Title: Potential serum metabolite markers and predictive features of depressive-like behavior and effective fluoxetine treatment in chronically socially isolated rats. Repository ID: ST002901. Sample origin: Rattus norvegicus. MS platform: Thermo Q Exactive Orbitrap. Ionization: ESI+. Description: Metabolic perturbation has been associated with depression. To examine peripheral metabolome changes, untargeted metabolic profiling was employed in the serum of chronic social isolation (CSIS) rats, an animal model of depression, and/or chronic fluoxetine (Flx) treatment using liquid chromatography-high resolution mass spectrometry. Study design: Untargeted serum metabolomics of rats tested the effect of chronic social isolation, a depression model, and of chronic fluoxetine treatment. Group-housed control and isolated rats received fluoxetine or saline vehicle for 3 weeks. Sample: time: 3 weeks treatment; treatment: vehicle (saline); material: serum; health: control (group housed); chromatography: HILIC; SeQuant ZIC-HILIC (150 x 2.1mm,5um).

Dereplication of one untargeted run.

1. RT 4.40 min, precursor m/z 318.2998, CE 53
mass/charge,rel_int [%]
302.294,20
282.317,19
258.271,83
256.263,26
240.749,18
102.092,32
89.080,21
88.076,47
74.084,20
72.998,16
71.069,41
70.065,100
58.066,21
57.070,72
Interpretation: The ion is C18H40NO3+. Confidence 0.99.
Annotated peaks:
57.070 C4H9+

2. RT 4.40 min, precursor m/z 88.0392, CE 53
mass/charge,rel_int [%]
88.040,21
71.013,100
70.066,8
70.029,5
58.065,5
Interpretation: The ion is C3H6NO2+. Confidence 1.00.
Annotated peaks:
88.040 C3H6NO2+ (precursor)
71.013 C3H3O2+ (loss of NH3)
70.029 C3H4NO+ (loss of H2O)

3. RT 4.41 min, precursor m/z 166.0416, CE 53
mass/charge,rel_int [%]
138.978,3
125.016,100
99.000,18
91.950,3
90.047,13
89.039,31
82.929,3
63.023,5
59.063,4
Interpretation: The ion is C9H9ClN+. Likely class: Benzene and substituted derivatives. Confidence 0.99.
Annotated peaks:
125.016 C7H6Cl+ (loss of C2H3N)
99.000 C5H4Cl+ (loss of C4H5N)
90.047 C7H6+•
89.039 C7H5+ (loss of C2H4ClN)
63.023 C5H3+

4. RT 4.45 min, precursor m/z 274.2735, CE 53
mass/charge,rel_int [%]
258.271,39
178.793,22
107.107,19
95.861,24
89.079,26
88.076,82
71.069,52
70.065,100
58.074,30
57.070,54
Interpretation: Likely formula C16H35NO2 ([M+H]+, ion C16H36NO2+). Confidence 0.95.
Annotated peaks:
88.076 C4H10NO+
70.065 C4H8N+
57.070 C4H9+
Candidates, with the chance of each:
0.49 Lauryldiethanolamine, CCCCCCCCCCCCN(CCO)CCO as [M+H]+
0.16 Palmitic acid, CCCCCCCCCCCCCCCC(=O)O as [M+NH4]+
0.35 not listed

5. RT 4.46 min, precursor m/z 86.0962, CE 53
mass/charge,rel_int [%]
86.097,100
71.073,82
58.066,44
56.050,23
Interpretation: The ion is C5H12N+. Likely class: Organonitrogen compounds. Confidence 1.00.
Annotated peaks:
86.097 C5H12N+ (precursor)
58.066 C3H8N+ (loss of C2H4)
56.050 C3H6N+ (loss of C2H6)

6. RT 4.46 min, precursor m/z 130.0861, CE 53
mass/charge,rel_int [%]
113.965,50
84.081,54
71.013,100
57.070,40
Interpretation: The ion is C6H12NO2+. Confidence 1.00.
Annotated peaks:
84.081 C5H10N+ (loss of CH2O2)
71.013 C3H3O2+ (loss of C3H9N)
57.070 C4H9+ (loss of C2H3NO2)
Candidates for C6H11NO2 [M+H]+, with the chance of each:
0.10 Pipecolic acid, O=C(O)C1CCCCN1
0.90 not listed

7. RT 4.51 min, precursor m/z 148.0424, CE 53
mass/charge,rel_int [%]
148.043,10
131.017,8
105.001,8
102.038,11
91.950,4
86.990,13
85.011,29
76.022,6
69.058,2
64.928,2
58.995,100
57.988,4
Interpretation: The ion is C5H10NO2S+. Likely class: Carboxylic acids and derivatives. Confidence 1.00.
Annotated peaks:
148.043 C5H10NO2S+ (precursor)
131.017 C5H7O2S+ (loss of NH3)
105.001 C3H5O2S+ (loss of C2H5N)
102.038 C4H8NS+ (loss of CH2O2)
86.990 C3H3OS+ (loss of C2H7NO)
85.011 C4H5S+ (loss of CH5NO2)
76.022 C2H6NS+ (loss of C3H4O2)
58.995 C2H3S+ (loss of C3H7NO2)

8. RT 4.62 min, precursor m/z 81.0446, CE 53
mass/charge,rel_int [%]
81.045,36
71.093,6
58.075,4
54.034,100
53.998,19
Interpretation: The ion is C4H5N2+. Confidence 0.99.
Annotated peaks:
81.045 C4H5N2+ (precursor)
54.034 C3H4N+ (loss of HCN)
Candidates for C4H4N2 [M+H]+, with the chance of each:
0.14 Pyrimidine, c1cncnc1
0.07 Pyrazine, c1cnccn1
0.79 not listed

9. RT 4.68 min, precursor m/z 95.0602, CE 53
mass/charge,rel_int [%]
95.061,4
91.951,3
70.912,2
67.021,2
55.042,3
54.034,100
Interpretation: The ion is C5H7N2+. Possibly formed in the source. Confidence 1.00.
Annotated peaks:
95.061 C5H7N2+ (precursor)
54.034 C3H4N+ (loss of C2H3N)

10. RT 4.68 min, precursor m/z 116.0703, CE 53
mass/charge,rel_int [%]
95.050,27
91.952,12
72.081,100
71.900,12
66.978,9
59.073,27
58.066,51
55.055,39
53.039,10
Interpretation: The ion is C5H10NO2+. Possibly formed in the source. Confidence 0.98.
Annotated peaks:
72.081 C4H10N+ (loss of CO2)
58.066 C3H8N+ (loss of C2H2O2)
55.055 C4H7+ (loss of CH3NO2)
53.039 C4H5+ (loss of CH5NO2)

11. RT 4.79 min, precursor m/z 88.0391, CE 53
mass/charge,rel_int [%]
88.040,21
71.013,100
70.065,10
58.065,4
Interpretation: The ion is C3H6NO2+. Confidence 1.00.
Annotated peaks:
88.040 C3H6NO2+ (precursor)
71.013 C3H3O2+ (loss of NH3)

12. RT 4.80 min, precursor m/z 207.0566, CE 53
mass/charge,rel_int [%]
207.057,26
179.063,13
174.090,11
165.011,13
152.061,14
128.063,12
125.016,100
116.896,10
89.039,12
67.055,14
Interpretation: The ion is C12H12ClO+. Confidence 0.96.
Annotated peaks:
207.057 C12H12ClO+ (precursor)
179.063 C11H12Cl+ (loss of CO)
165.011 C9H6ClO+ (loss of C3H6)
128.063 C10H8+•
125.016 C7H6Cl+ (loss of C5H6O)
89.039 C7H5+
67.055 C5H7+

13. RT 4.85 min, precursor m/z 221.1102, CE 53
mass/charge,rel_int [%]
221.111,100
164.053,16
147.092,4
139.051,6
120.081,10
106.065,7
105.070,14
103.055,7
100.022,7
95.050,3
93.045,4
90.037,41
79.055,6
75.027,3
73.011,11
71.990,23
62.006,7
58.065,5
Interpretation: [M+H]+, C12H16N2S, Cc1cccc(C)c1NC1=NCCCS1, Xylazine [level 2]. (Benzenoids > Benzene and substituted derivatives).
Annotated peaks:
221.111 C12H17N2S+ (precursor)
164.053 C9H10NS+ (loss of C3H7N)
147.092 C9H11N2+ (loss of C3H6S)
120.081 C8H10N+ from *Nc1c(C)cccc1C
106.065 C7H8N+
105.070 C8H9+ from *c1c(C)cccc1C
103.055 C8H7+
100.022 C4H6NS+ from *C1=NCCCS1
90.037 C3H8NS+
75.027 C3H7S+
73.011 C3H5S+
71.990 C2H2NS+
62.006 CH4NS+
58.065 C3H8N+

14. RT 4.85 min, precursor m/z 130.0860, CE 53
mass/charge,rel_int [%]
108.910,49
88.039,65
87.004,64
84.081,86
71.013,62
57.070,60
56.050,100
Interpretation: Likely formula C6H11NO2 ([M+H]+, ion C6H12NO2+). Likely class: Carboxylic acids and derivatives. Confidence 0.93.
Annotated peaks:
88.039 C3H6NO2+ (loss of C3H6)
84.081 C5H10N+ (loss of CH2O2)
71.013 C3H3O2+ (loss of C3H9N)
57.070 C4H9+ (loss of C2H3NO2)
56.050 C3H6N+ (loss of C3H6O2)
Candidates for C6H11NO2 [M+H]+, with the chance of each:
0.16 Pipecolic acid, O=C(O)C1CCCCN1
0.04 2-iminohexanoic acid, CCCCC(=N)C(=O)O
0.80 not listed

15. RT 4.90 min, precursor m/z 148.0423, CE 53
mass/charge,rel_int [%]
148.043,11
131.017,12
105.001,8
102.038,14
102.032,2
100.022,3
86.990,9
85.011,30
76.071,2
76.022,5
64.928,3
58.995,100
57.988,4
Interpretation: The ion is C5H10NO2S+. Likely class: Carboxylic acids and derivatives. Confidence 1.00.
Annotated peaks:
148.043 C5H10NO2S+ (precursor)
131.017 C5H7O2S+ (loss of NH3)
105.001 C3H5O2S+ (loss of C2H5N)
102.038 C4H8NS+ (loss of CH2O2)
86.990 C3H3OS+ (loss of C2H7NO)
85.011 C4H5S+ (loss of CH5NO2)
76.022 C2H6NS+ (loss of C3H4O2)
58.995 C2H3S+ (loss of C3H7NO2)

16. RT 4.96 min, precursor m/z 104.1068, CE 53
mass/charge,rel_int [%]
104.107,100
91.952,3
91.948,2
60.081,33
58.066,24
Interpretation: The ion is C5H14NO+. Likely class: Organonitrogen compounds. Confidence 1.00.
Annotated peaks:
104.107 C5H14NO+ (precursor)
60.081 C3H10N+ (loss of C2H4O)
58.066 C3H8N+ (loss of C2H6O)

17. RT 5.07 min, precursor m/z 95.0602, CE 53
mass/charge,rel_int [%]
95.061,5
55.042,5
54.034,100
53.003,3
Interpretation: The ion is C5H7N2+. Possibly formed in the source. Confidence 0.98.
Annotated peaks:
95.061 C5H7N2+ (precursor)
54.034 C3H4N+ (loss of C2H3N)

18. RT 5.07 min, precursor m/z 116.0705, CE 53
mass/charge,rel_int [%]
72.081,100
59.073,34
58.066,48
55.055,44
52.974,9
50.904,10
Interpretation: The ion is C5H10NO2+. Confidence 1.00.
Annotated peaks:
72.081 C4H10N+ (loss of CO2)
58.066 C3H8N+ (loss of C2H2O2)
55.055 C4H7+ (loss of CH3NO2)

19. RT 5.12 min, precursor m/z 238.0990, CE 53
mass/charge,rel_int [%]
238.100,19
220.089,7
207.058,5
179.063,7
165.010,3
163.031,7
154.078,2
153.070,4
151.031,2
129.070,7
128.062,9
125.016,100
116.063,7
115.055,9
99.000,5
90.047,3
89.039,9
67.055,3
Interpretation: Level 2: Ketamine | C13H16ClNO | [M+H]+ | CNC1(c2ccccc2Cl)CCCCC1=O. Belongs to Benzenoids > Benzene and substituted derivatives.
Annotated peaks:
238.100 C13H17ClNO+ (precursor)
165.010 C9H6ClO+ (loss of C4H11N)
163.031 C10H8Cl+ (loss of C3H9NO)
151.031 C9H8Cl+ (loss of C4H9NO)
129.070 C10H9+
125.016 C7H6Cl+ chlorobenzyl
115.055 C9H7+
99.000 C5H4Cl+
89.039 C7H5+
67.055 C5H7+

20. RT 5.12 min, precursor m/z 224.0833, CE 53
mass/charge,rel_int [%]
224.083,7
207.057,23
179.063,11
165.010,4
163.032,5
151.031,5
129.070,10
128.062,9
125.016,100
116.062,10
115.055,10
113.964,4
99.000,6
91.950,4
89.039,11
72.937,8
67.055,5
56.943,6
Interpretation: The ion is C12H15ClNO+. Likely class: Benzene and substituted derivatives. Confidence 1.00.
Annotated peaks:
224.083 C12H15ClNO+ (precursor)
207.057 C12H12ClO+ (loss of NH3)
179.063 C11H12Cl+ (loss of CH3NO)
165.010 C9H6ClO+ (loss of C3H9N)
163.032 C10H8Cl+ (loss of C2H7NO)
151.031 C9H8Cl+ (loss of C3H7NO)
129.070 C10H9+ (loss of C2H6ClNO)
125.016 C7H6Cl+ (loss of C5H9NO)
115.055 C9H7+
99.000 C5H4Cl+
89.039 C7H5+
67.055 C5H7+
